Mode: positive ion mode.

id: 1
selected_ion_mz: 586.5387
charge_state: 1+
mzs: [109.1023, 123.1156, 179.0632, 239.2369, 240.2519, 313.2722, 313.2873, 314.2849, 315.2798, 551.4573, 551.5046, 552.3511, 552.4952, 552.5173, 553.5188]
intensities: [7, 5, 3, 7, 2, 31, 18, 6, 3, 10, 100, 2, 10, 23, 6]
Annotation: DG 16:0_16:0, C35H68O5, [M+NH4]+; diacylglycerol by its class-specific fragments. Elutes at 5.6 min. CE 20.
Peaks: m/z 109.1023 C8H13+ | m/z 123.1156 C9H15+ | m/z 239.2369 C16H31O+ | m/z 313.2722 C19H37O3+ | m/z 313.2873 C23H37+ | m/z 314.2849 C22H36N+ | m/z 551.5046 C35H67O4+ | m/z 552.4952 C34H66NO4+

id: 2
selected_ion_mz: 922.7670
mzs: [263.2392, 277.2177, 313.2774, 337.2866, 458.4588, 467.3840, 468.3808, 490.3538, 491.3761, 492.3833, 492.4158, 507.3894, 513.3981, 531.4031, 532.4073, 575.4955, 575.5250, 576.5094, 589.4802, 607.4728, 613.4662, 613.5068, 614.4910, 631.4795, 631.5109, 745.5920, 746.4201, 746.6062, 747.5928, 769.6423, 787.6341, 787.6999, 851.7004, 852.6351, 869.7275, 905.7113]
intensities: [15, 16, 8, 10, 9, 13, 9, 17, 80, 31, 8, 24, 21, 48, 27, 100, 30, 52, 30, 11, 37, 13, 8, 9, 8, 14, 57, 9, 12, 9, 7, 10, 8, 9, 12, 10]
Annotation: No confident match or formula. Elutes at 5.6 min. CE 20.

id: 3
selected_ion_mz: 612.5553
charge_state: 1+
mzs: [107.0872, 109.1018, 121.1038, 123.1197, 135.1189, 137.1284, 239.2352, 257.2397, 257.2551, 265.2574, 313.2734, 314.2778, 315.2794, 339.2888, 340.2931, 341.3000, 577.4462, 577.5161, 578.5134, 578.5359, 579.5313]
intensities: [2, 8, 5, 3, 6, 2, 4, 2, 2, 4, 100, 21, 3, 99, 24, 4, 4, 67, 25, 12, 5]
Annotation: Composition C37H74NO5+; not identified further. Likely class: Glycerolipids. Elutes at 5.6 min. CE 20.
Peaks: m/z 109.1018 C8H13+ | m/z 313.2734 C19H37O3+ | m/z 339.2888 C21H39O3+ | m/z 577.5161 C37H69O4+ | m/z 578.5134 C36H68NO4+

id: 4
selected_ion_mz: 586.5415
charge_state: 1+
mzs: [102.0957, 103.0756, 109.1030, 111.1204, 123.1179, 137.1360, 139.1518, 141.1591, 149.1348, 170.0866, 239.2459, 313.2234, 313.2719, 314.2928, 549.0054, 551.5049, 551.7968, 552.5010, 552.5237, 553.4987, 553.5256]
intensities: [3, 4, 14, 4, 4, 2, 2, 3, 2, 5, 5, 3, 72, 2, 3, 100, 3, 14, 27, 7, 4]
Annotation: DG 16:0_16:0, C35H68O5, [M+NH4]+; diacylglycerol by its class-specific fragments. Elutes at 5.6 min. CE 20.
Peaks: m/z 123.1179 C9H15+ | m/z 313.2719 C19H37O3+ | m/z 551.5049 C35H67O4+ | m/z 552.5010 C34H66NO4+

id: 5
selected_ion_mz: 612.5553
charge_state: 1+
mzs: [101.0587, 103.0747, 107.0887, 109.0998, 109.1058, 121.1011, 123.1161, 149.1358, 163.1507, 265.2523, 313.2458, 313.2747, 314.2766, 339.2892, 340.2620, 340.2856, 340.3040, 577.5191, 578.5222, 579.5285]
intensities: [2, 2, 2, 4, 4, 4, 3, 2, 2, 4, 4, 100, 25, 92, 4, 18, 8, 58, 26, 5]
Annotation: Lipid: DG 16:0_18:1 (C37H70O5, [M+NH4]+). Elutes at 5.6 min. CE 20.
Peaks: m/z 265.2523 C18H33O+ | m/z 313.2747 C19H37O3+ | m/z 339.2892 C21H39O3+ | m/z 340.2856 C20H38NO3+ | m/z 577.5191 C37H69O4+

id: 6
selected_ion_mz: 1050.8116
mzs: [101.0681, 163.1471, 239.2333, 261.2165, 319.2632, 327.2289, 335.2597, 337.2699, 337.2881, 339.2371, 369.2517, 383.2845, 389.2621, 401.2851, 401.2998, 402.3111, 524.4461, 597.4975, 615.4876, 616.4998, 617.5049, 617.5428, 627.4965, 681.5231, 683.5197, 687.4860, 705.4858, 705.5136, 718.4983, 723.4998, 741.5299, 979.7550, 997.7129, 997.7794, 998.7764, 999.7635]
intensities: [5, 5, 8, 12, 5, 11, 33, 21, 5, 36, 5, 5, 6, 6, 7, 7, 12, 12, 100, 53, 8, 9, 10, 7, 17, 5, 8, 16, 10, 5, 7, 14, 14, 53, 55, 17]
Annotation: No annotation. Elutes at 5.6 min. CE 20.

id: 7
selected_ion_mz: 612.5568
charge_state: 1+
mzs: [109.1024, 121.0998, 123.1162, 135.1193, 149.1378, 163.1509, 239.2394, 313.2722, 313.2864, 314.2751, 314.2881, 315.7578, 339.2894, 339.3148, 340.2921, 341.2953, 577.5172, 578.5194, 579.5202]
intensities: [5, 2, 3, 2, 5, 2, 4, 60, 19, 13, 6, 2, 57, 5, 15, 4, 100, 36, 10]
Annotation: Fragments are those of a diacylglycerol. Mass fits DG 16:0_18:1, C37H70O5, as [M+NH4]+. Elutes at 5.6 min. CE 20.
Peaks: m/z 109.1024 C8H13+ | m/z 313.2722 C19H37O3+ | m/z 313.2864 C23H37+ | m/z 339.2894 C21H39O3+ | m/z 577.5172 C37H69O4+

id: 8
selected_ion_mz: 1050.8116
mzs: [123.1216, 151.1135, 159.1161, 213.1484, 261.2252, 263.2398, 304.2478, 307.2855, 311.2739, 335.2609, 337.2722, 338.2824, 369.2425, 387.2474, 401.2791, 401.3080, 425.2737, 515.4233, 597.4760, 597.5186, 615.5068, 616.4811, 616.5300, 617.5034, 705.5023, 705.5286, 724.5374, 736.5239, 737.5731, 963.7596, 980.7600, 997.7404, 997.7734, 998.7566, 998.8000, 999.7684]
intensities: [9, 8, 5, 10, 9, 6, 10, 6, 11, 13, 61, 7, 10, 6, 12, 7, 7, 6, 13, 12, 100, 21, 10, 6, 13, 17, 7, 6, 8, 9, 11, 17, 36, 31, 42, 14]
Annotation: No annotation. Elutes at 5.6 min. CE 20.

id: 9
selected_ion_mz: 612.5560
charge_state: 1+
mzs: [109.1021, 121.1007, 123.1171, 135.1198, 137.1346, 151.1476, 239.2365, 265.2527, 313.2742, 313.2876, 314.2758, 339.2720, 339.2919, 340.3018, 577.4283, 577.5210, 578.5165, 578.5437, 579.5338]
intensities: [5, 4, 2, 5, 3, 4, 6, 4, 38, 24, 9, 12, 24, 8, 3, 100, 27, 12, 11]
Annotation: Composition C37H74NO5+; not identified further. Likely class: Glycerolipids. Elutes at 5.7 min. CE 20.
Peaks: m/z 109.1021 C8H13+ | m/z 121.1007 C9H13+ | m/z 239.2365 C16H31O+ | m/z 265.2527 C18H33O+ | m/z 313.2742 C19H37O3+ | m/z 313.2876 C23H37+ | m/z 339.2919 C21H39O3+ | m/z 577.5210 C37H69O4+ | m/z 578.5165 C36H68NO4+

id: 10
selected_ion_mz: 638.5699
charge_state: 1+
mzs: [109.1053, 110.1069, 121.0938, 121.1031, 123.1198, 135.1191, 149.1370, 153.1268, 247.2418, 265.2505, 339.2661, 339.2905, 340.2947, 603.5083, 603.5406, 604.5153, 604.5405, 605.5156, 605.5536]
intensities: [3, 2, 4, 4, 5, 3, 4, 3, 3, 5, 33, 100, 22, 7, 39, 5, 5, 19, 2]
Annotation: Lipid: DG 18:1_18:1 (C39H72O5, [M+NH4]+). Elutes at 5.7 min. CE 20.
Peaks: m/z 265.2505 C18H33O+ | m/z 339.2661 C24H35O+ | m/z 339.2905 C21H39O3+

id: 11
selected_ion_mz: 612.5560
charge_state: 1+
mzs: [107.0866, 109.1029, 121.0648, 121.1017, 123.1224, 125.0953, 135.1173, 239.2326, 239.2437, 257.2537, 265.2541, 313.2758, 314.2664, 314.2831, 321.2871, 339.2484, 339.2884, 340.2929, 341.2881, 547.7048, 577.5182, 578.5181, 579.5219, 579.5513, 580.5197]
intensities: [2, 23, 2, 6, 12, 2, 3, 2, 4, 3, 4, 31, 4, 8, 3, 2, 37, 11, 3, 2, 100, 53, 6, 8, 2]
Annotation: Composition C37H74NO5+; not identified further. Likely class: Glycerolipids. Elutes at 5.7 min. CE 20.
Peaks: m/z 121.1017 C9H13+ | m/z 314.2664 C18H36NO3+ | m/z 314.2831 C22H36N+ | m/z 339.2884 C21H39O3+ | m/z 577.5182 C37H69O4+ | m/z 578.5181 C36H68NO4+

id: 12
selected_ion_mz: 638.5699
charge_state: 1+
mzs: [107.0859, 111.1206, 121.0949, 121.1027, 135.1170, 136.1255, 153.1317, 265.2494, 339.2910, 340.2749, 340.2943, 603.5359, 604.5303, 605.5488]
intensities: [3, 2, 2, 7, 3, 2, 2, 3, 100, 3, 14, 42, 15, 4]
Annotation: Lipid: DG 18:1_18:1 (C39H72O5, [M+NH4]+). Elutes at 5.7 min. CE 20.
Peaks: m/z 339.2910 C21H39O3+ | m/z 603.5359 C39H71O4+ | m/z 604.5303 C38H70NO4+

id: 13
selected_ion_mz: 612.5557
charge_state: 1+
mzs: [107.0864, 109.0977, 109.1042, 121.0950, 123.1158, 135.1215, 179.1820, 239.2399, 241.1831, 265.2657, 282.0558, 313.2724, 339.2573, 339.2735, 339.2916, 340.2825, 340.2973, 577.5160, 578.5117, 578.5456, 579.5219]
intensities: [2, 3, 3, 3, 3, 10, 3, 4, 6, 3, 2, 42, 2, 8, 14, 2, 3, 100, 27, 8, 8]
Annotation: Composition C37H74NO5+; not identified further. Likely class: Glycerolipids. Elutes at 5.7 min. CE 20.
Peaks: m/z 313.2724 C19H37O3+ | m/z 339.2916 C21H39O3+ | m/z 577.5160 C37H69O4+ | m/z 578.5117 C36H68NO4+

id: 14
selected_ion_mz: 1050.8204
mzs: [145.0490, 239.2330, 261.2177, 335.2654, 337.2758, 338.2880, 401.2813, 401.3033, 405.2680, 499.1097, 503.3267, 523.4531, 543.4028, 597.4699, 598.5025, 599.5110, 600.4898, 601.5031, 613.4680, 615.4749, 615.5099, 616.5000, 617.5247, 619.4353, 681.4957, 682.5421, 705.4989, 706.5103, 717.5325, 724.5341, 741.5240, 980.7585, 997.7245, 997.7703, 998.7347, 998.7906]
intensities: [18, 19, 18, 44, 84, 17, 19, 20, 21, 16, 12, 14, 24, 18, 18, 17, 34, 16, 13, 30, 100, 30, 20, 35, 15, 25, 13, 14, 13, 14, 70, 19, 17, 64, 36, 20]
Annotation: Not annotated. Elutes at 5.7 min. CE 20.

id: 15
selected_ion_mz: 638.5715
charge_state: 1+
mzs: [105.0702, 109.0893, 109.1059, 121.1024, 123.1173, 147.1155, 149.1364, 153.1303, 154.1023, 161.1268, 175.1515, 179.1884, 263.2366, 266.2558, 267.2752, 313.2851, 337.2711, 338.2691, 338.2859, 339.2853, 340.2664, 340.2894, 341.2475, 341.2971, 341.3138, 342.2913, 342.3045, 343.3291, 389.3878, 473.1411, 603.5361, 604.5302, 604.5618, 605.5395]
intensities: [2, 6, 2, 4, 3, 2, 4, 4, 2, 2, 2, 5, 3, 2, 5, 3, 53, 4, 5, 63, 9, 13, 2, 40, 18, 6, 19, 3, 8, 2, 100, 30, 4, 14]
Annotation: Composition C39H76NO5+; not identified further. Likely class: Glycerolipids. Elutes at 5.7 min. CE 20.
Peaks: m/z 337.2711 C21H37O3+ | m/z 338.2859 C24H36N+ | m/z 340.2664 C23H34NO+ | m/z 603.5361 C39H71O4+ | m/z 604.5302 C38H70NO4+

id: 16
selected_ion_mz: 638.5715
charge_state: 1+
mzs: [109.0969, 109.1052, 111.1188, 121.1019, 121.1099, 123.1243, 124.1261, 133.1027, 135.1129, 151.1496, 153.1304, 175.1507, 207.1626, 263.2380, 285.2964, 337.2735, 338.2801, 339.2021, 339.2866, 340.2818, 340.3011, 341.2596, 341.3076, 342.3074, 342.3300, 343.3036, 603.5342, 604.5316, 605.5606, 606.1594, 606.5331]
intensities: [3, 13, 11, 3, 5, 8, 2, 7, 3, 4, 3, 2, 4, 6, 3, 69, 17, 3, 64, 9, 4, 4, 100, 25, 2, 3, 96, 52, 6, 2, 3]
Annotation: Composition C39H76NO5+; not identified further. Likely class: Glycerolipids. Elutes at 5.7 min. CE 20.
Peaks: m/z 263.2380 C18H31O+ | m/z 337.2735 C21H37O3+ | m/z 339.2866 C21H39O3+ | m/z 340.2818 C20H38NO3+ | m/z 340.3011 C24H38N+ | m/z 603.5342 C39H71O4+ | m/z 604.5316 C38H70NO4+

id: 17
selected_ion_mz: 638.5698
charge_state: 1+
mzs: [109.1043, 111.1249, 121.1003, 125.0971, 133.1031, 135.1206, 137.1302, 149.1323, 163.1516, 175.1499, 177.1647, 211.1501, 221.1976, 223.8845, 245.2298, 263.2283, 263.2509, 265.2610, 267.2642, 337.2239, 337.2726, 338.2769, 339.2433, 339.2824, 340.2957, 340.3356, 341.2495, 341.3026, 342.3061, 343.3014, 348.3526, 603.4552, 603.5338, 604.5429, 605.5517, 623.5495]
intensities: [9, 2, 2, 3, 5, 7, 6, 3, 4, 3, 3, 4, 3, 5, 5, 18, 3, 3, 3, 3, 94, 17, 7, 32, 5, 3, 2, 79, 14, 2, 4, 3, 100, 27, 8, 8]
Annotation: diacylglycerol; DG 18:0_18:2; C39H72O5; [M+NH4]+. Elutes at 5.7 min. CE 20.
Peaks: m/z 337.2726 C21H37O3+ | m/z 341.3026 C21H41O3+ | m/z 603.5338 C39H71O4+

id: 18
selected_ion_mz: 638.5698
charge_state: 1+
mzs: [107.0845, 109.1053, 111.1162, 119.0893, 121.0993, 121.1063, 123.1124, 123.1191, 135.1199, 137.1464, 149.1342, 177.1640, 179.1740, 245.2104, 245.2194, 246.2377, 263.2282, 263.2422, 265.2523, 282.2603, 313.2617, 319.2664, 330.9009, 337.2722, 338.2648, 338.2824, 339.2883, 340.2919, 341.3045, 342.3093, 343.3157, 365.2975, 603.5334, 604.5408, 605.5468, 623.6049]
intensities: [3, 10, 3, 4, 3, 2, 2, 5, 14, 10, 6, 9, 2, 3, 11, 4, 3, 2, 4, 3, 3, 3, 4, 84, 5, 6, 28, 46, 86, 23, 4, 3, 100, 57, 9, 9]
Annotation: Fragments are those of a diacylglycerol. Mass fits DG 36:2, C39H72O5, as [M+NH4]+. Elutes at 5.8 min. CE 20.
Peaks: m/z 177.1640 C13H21+ | m/z 337.2722 C21H37O3+ | m/z 338.2824 C24H36N+ | m/z 339.2883 C21H39O3+ | m/z 341.3045 C21H41O3+ | m/z 603.5334 C39H71O4+

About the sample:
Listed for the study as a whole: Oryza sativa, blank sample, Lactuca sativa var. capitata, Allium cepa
MS platform: Waters Xevo G2 Q-Tof
Sample metadata: organism: Hordeum vulgare; tissue: seed; cultivar: Rokujo oomugi
Data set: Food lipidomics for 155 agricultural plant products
